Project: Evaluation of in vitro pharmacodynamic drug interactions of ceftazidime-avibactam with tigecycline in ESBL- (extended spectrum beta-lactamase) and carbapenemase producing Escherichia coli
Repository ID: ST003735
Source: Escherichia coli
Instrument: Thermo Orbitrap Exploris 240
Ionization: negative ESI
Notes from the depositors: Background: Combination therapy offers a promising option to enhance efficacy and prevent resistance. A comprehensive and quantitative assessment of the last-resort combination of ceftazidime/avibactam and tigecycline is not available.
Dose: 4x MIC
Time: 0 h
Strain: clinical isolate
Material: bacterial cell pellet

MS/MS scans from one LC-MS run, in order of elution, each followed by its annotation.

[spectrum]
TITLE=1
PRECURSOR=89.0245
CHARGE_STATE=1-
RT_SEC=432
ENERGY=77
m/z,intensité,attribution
89.0245,1.000,C3H5O3- (precursor)
43.0191,0.474,C2H3O- (CH2O2 lost)
41.0035,0.103,C2HO- (CH4O2 lost)
54.9462,0.079,
Annotation: The ion is C3H5O3-.

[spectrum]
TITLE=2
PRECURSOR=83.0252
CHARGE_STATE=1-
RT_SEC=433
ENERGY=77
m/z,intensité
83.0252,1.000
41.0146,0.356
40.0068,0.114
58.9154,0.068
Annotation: The ion is C3H3N2O-.
Chance of each structure for C3H4N2O [M-H]-: 1,3-Dihydroimidazol-2-one, O=c1[nH]cc[nH]1 (15%) | Cyanoacetamide, N#CCC(N)=O (3%) | not listed (82%)

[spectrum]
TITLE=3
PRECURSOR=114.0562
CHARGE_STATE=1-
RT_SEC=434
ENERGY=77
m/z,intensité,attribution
114.0563,1.000,C5H8NO2- (precursor)
68.0506,0.013,C4H6N- (CH2O2 lost)
86.0250,0.010,C3H4NO2- (C2H4 lost)
Annotation: The ion is C5H8NO2-. Likely class: Carboxylic acids and derivatives.

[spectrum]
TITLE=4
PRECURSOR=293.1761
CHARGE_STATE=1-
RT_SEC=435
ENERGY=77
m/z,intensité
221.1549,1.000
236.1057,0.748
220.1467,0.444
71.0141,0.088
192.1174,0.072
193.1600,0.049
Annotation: Unknown.

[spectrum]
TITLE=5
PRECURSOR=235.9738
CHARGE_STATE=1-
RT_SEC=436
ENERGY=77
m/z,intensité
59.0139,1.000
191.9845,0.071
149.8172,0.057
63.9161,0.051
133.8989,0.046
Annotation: Unassigned.

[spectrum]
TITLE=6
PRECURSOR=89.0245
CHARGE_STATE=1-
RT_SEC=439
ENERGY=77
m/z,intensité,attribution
89.0245,1.000,C3H5O3- (precursor)
43.0190,0.365,C2H3O- (CH2O2 lost)
87.1052,0.070,
44.9614,0.067,
79.8854,0.063,
Annotation: The ion is C3H5O3-.

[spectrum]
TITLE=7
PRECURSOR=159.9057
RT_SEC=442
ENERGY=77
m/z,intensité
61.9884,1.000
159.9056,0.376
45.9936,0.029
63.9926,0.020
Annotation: Not annotated.

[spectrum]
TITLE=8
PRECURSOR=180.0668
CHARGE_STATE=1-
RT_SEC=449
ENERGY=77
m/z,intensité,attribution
180.0668,1.000,C9H10NO3- (precursor)
163.0404,0.841,C9H7O3- (NH3 lost)
119.0504,0.830,C8H7O- (CH3NO2 lost)
72.0092,0.389,C2H2NO2- (C7H8O lost)
61.9884,0.215,
93.0346,0.154,C6H5O- (C3H5NO2 lost)
Annotation: The ion is C9H10NO3-. Likely class: Carboxylic acids and derivatives.

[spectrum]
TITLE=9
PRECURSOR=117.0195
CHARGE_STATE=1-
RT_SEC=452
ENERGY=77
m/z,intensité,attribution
73.0296,1.000,C3H5O2- (CO2 lost)
117.0195,0.317,C4H5O4- (precursor)
99.0094,0.110,C4H3O3- (H2O lost)
99.9261,0.053,
59.0140,0.032,
71.0500,0.023,
Annotation: Likely formula C4H6O4 ([M-H]-, ion C4H5O4-).
Chance of each structure for C4H6O4 [M-H]-: Succinic acid, O=C(O)CCC(=O)O (37%) | not listed (63%)

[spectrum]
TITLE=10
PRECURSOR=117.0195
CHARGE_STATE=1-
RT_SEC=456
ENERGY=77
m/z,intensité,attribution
73.0296,1.000,C3H5O2- (CO2 lost)
117.0194,0.278,C4H5O4- (precursor)
99.0091,0.096,C4H3O3- (H2O lost)
Annotation: Likely formula C4H6O4 ([M-H]-, ion C4H5O4-).
Chance of each structure for C4H6O4 [M-H]-: Succinic acid, O=C(O)CCC(=O)O (48%) | Methylmalonic acid, CC(C(=O)O)C(=O)O (6%) | not listed (46%)

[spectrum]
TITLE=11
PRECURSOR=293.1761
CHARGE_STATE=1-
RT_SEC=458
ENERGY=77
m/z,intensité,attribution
221.1547,1.000,C14H21O2- (C3H4O2 lost)
220.1468,0.520,C14H20O2-•
236.1056,0.512,C13H16O4-•
274.8821,0.123,
192.1150,0.059,
214.9147,0.050,
62.9353,0.035,
176.0826,0.030,
Annotation: Formula only (level 4): ion C17H25O4-; adduct uncertain.

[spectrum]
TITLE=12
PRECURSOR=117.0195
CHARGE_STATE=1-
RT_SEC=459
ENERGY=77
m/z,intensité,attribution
73.0296,1.000,C3H5O2- (CO2 lost)
117.0195,0.321,C4H5O4- (precursor)
99.0091,0.075,C4H3O3- (H2O lost)
99.9261,0.042,
71.0506,0.022,
Annotation: Likely formula C4H6O4 ([M-H]-, ion C4H5O4-).
Chance of each structure for C4H6O4 [M-H]-: Succinic acid, O=C(O)CCC(=O)O (37%) | not listed (63%)

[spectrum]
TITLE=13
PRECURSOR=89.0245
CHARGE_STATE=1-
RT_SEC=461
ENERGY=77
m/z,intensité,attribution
89.0246,1.000,C3H5O3- (precursor)
43.0190,0.412,C2H3O- (CH2O2 lost)
41.0034,0.077,C2HO- (CH4O2 lost)
59.0140,0.052,C2H3O2- (CH2O lost)
Annotation: The ion is C3H5O3-.

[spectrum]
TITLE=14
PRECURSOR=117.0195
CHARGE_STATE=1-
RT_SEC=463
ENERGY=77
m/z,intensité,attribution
73.0296,1.000,C3H5O2- (CO2 lost)
117.0195,0.323,C4H5O4- (precursor)
99.0089,0.085,C4H3O3- (H2O lost)
99.9263,0.064,
Annotation: Likely formula C4H6O4 ([M-H]-, ion C4H5O4-).
Chance of each structure for C4H6O4 [M-H]-: Succinic acid, O=C(O)CCC(=O)O (37%) | not listed (63%)

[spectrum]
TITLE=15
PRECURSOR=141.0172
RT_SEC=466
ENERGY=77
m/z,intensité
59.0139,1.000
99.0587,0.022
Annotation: No annotation.

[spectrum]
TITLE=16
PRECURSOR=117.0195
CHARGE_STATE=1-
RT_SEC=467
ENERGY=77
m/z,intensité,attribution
73.0296,1.000,C3H5O2- (CO2 lost)
117.0197,0.304,C4H5O4- (precursor)
99.0092,0.092,C4H3O3- (H2O lost)
99.9261,0.029,
Annotation: Likely formula C4H6O4 ([M-H]-, ion C4H5O4-).
Chance of each structure for C4H6O4 [M-H]-: Succinic acid, O=C(O)CCC(=O)O (37%) | not listed (63%)

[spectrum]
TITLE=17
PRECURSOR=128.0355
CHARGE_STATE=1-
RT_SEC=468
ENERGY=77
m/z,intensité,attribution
128.0356,1.000,C5H6NO3- (precursor)
82.0297,0.009,C4H4NO- (CH2O2 lost)
84.0457,0.006,C4H6NO- (CO2 lost)
Annotation: The ion is C5H6NO3-. Likely class: Carboxylic acids and derivatives.

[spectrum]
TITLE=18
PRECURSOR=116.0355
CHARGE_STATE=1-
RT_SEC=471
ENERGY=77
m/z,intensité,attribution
41.9986,1.000,CNO- (C3H6O2 lost)
98.0248,0.858,C4H4NO2- (H2O lost)
72.0460,0.658,C3H6NO- (CO2 lost)
116.0358,0.336,C4H6NO3- (precursor)
74.0249,0.322,C2H4NO2- (C2H2O lost)
73.0297,0.188,C3H5O2- (HNCO lost)
99.0091,0.162,C4H3O3- (NH3 lost)
112.9960,0.123,
Annotation: The ion is C4H6NO3-.

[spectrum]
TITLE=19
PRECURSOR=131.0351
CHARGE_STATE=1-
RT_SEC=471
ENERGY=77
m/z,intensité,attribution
87.0453,1.000,C4H7O2- (CO2 lost)
131.0352,0.276,C5H7O4- (precursor)
113.0251,0.150,C5H5O3- (H2O lost)
66.8872,0.078,
66.0731,0.066,
Annotation: Likely formula C5H8O4 ([M-H]-, ion C5H7O4-).
Chance of each structure for C5H8O4 [M-H]-: Glutaric acid, O=C(O)CCCC(=O)O (36%) | Methylsuccinic acid, CC(CC(=O)O)C(=O)O (6%) | 2-hydroxy-2-methyl-3-oxobutanoic acid, CC(=O)C(C)(O)C(=O)O (5%) | not listed (53%)

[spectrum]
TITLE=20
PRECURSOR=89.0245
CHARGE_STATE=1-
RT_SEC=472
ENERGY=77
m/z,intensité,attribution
89.0246,1.000,C3H5O3- (precursor)
43.0190,0.507,C2H3O- (CH2O2 lost)
41.0035,0.094,C2HO- (CH4O2 lost)
62.9623,0.046,
75.9236,0.043,
Annotation: The ion is C3H5O3-.

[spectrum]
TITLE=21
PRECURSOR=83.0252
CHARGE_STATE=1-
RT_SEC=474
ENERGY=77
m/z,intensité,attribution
83.0252,1.000,C3H3N2O- (precursor)
41.0146,0.476,
68.0019,0.102,C2N2O-•
75.9730,0.059,
40.0068,0.057,
Annotation: Likely formula C3H4N2O ([M-H]-, ion C3H3N2O-).
Chance of each structure for C3H4N2O [M-H]-: N-cyanoacetamide, CC(=O)NC#N (43%) | not listed (57%)

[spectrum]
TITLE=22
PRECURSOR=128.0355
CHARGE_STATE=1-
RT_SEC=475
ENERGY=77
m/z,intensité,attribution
128.0356,1.000,C5H6NO3- (precursor)
82.0302,0.009,C4H4NO- (CH2O2 lost)
84.0456,0.005,C4H6NO- (CO2 lost)
Annotation: The ion is C5H6NO3-. Likely class: Carboxylic acids and derivatives.

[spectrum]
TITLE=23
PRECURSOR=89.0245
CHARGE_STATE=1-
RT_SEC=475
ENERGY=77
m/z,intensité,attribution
89.0246,1.000,C3H5O3- (precursor)
43.0190,0.438,C2H3O- (CH2O2 lost)
41.0034,0.084,C2HO- (CH4O2 lost)
48.0485,0.039,
45.9759,0.031,
Annotation: The ion is C3H5O3-.

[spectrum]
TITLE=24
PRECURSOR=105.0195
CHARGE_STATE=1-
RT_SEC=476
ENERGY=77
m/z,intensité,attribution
105.0196,1.000,C3H5O4- (precursor)
75.0088,0.459,C2H3O3- (CH2O lost)
44.9984,0.241,CHO2- (C2H4O2 lost)
59.0141,0.194,C2H3O2- (CH2O2 lost)
49.0733,0.141,
Annotation: The ion is C3H5O4-. Likely class: Organooxygen compounds.

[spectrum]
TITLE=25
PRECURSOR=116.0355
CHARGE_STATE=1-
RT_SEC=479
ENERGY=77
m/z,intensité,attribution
41.9986,1.000,CNO- (C3H6O2 lost)
98.0248,0.825,C4H4NO2- (H2O lost)
72.0457,0.556,C3H6NO- (CO2 lost)
116.0357,0.313,C4H6NO3- (precursor)
74.0250,0.236,C2H4NO2- (C2H2O lost)
45.9645,0.135,
61.9531,0.113,
94.9504,0.113,
Annotation: The ion is C4H6NO3-.

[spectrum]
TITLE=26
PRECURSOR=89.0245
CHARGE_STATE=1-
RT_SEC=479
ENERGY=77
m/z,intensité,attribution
89.0246,1.000,C3H5O3- (precursor)
43.0190,0.422,C2H3O- (CH2O2 lost)
41.0034,0.124,C2HO- (CH4O2 lost)
78.0940,0.034,
Annotation: The ion is C3H5O3-.

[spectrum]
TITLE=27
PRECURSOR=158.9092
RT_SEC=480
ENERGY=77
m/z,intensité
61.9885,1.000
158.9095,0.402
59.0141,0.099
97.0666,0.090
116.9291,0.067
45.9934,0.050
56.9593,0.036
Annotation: No annotation.

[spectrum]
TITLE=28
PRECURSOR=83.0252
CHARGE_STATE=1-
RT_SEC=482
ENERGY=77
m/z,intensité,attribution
83.0253,1.000,C3H3N2O- (precursor)
41.0146,0.393,
40.0068,0.070,
68.0014,0.069,C2N2O-•
74.0296,0.047,
Annotation: Likely formula C3H4N2O ([M-H]-, ion C3H3N2O-).
Chance of each structure for C3H4N2O [M-H]-: N-cyanoacetamide, CC(=O)NC#N (43%) | not listed (57%)

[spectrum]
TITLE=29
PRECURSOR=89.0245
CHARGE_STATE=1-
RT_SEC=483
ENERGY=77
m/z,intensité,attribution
89.0246,1.000,C3H5O3- (precursor)
43.0190,0.381,C2H3O- (CH2O2 lost)
41.0033,0.093,C2HO- (CH4O2 lost)
85.0435,0.038,
Annotation: The ion is C3H5O3-.

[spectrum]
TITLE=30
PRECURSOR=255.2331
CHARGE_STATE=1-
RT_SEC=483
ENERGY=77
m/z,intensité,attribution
255.2331,1.000,C16H31O2- (precursor)
59.0139,0.702,C2H3O2- (C14H28 lost)
92.9342,0.038,
108.0684,0.037,
Annotation: The ion is C16H31O2-.
Chance of each structure for C16H32O2 [M-H]-: tetradecan-2-yl acetate, CCCCCCCCCCCCC(C)OC(C)=O (14%) | Tetradecyl acetate, CCCCCCCCCCCCCCOC(C)=O (6%) | tetradecan-6-yl acetate, CCCCCCCCC(CCCCC)OC(C)=O (5%) | tetradecan-7-yl acetate, CCCCCCCC(CCCCCC)OC(C)=O (5%) | not listed (70%)

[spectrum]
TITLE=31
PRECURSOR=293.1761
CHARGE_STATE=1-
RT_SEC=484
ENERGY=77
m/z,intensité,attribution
221.1548,1.000,C14H21O2- (C3H4O2 lost)
236.1054,0.745,C13H16O4-•
220.1476,0.491,C14H20O2-•
116.9781,0.106,
221.7678,0.104,
160.8537,0.098,
69.8994,0.096,
171.9213,0.096,
179.0211,0.091,
82.0897,0.087,
Annotation: Likely formula C17H26O4 ([M-H]-, ion C17H25O4-).
Chance of each structure for C17H26O4 [M-H]-: CC(C)(C)C1=CC(O)(CCC(=O)O)C=C(C(C)(C)C)C1=O (14%) | not listed (86%)

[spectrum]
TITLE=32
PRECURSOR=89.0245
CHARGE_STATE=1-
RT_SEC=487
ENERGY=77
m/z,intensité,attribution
89.0245,1.000,C3H5O3- (precursor)
43.0190,0.531,C2H3O- (CH2O2 lost)
41.0035,0.054,C2HO- (CH4O2 lost)
75.8730,0.050,
Annotation: The ion is C3H5O3-.

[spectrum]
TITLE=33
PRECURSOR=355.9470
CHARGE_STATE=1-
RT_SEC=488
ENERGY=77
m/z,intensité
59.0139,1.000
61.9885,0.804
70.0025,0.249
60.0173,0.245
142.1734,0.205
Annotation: No annotation.

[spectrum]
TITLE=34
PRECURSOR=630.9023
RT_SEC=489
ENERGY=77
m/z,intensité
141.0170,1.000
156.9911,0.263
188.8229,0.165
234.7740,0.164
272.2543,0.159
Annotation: Unknown.

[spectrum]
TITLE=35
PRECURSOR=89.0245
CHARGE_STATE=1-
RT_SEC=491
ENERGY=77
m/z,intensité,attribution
89.0246,1.000,C3H5O3- (precursor)
43.0190,0.440,C2H3O- (CH2O2 lost)
41.0033,0.087,C2HO- (CH4O2 lost)
60.0503,0.048,
62.8849,0.044,
Annotation: The ion is C3H5O3-.

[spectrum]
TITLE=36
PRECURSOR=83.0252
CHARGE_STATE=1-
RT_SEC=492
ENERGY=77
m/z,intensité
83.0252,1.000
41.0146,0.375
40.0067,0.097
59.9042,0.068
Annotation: The ion is C3H3N2O-.
Chance of each structure for C3H4N2O [M-H]-: 1,3-Dihydroimidazol-2-one, O=c1[nH]cc[nH]1 (11%) | Cyanoacetamide, N#CCC(N)=O (3%) | not listed (86%)

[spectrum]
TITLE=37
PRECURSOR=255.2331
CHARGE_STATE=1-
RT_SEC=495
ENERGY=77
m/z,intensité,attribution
255.2330,1.000,C16H31O2- (precursor)
59.0139,0.359,C2H3O2- (C14H28 lost)
96.0481,0.055,
152.1354,0.038,
Annotation: The ion is C16H31O2-.
Chance of each structure for C16H32O2 [M-H]-: tetradecan-2-yl acetate, CCCCCCCCCCCCC(C)OC(C)=O (8%) | Tetradecyl acetate, CCCCCCCCCCCCCCOC(C)=O (4%) | tetradecan-6-yl acetate, CCCCCCCCC(CCCCC)OC(C)=O (4%) | tetradecan-7-yl acetate, CCCCCCCC(CCCCCC)OC(C)=O (4%) | not listed (80%)

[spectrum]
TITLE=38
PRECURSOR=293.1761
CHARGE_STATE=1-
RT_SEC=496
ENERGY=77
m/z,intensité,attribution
221.1548,1.000,C14H21O2- (C3H4O2 lost)
236.1059,0.542,C13H16O4-•
220.1474,0.485,C14H20O2-•
193.1612,0.088,
71.0141,0.079,C3H3O2-
Annotation: Level 4: C17H25O4-.
